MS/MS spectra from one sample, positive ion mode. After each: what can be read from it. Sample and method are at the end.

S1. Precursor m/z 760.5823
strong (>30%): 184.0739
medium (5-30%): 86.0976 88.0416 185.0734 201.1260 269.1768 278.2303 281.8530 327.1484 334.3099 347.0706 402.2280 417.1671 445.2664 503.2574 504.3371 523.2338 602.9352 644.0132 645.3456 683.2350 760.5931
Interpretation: phosphatidylcholine; PC 34:1; C42H82NO8P; [M+H]+. It comes off at 6.4 min.
Peaks: 184.0739 C5H15NO4P+; 201.1260 C14H17O+; 278.2303 C14H32NO4+; 334.3099 C22H40NO+

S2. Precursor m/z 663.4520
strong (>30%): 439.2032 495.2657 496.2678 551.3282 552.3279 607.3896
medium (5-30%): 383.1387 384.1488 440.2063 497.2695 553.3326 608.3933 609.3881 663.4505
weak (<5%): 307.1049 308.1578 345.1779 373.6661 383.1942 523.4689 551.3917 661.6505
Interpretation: [M+H]+, C42H63O4P, CC(C)(C)c1ccc(OP(=O)(Oc2ccc(C(C)(C)C)cc2C(C)(C)C)Oc2ccc(C(C)(C)C)cc2C(C)(C)C)c(C(C)(C)C)c1, Tris(2,4-di-tert-butylphenyl)phosphate [level 2]. Class: Organic phosphoric acids and derivatives. It comes off at 10.5 min.
Peaks: 383.1387 C22H24O4P+; 439.2032 C26H32O4P+; 495.2657 C30H40O4P+ (C12H24 lost); 551.3282 C34H48O4P+ (C8H16 lost); 607.3896 C38H56O4P+ (C4H8 lost); 608.3933 C38H57O4P+•; 663.4505 C42H64O4P+ (precursor)

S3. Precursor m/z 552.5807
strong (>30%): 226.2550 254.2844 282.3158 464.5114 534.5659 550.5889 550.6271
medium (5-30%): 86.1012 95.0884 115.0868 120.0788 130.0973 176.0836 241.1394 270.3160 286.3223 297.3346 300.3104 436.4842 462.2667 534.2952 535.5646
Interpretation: Unknown. It comes off at 11.5 min.

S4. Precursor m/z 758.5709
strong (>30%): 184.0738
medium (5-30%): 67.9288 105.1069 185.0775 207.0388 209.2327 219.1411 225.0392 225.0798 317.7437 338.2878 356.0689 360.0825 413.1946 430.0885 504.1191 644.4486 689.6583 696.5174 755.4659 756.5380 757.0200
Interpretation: Lipid: PC 34:2 (C42H80NO8P, [M+H]+). It comes off at 11.8 min.
Peaks: 184.0738 C5H15NO4P+; 225.0798 C14H11NO2+•

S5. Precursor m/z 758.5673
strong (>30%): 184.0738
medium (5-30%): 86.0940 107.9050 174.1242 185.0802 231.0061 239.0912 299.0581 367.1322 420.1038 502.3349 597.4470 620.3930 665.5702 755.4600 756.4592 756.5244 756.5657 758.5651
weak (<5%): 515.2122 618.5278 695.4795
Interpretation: [M+H]+ of PC 34:2, C42H80NO8P (rule-based lipid annotation). It comes off at 12.1 min.
Peaks: 184.0738 C5H15NO4P+; 185.0802 C9H13O4+; 239.0912 C12H15O5+; 597.4470 C31H66O8P+ (C11H15N lost); 758.5651 C42H81NO8P+ (precursor)

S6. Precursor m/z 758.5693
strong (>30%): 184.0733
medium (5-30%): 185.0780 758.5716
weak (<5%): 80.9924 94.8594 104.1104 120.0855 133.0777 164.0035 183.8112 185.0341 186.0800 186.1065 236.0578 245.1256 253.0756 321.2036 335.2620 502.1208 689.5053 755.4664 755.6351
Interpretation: Lipid: PC 34:2 (C42H80NO8P, [M+H]+). It comes off at 13.1 min.
Peaks: 184.0733 C5H15NO4P+; 758.5716 C42H81NO8P+ (precursor)

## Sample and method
Organism or sample type: Pseudomonas aeruginosa
MS platform: maXis
Sample metadata: treatment: no bicarbonate (control); strain: PACF09
Study: Bicarbonate and Pseudomonas 3D
MassIVE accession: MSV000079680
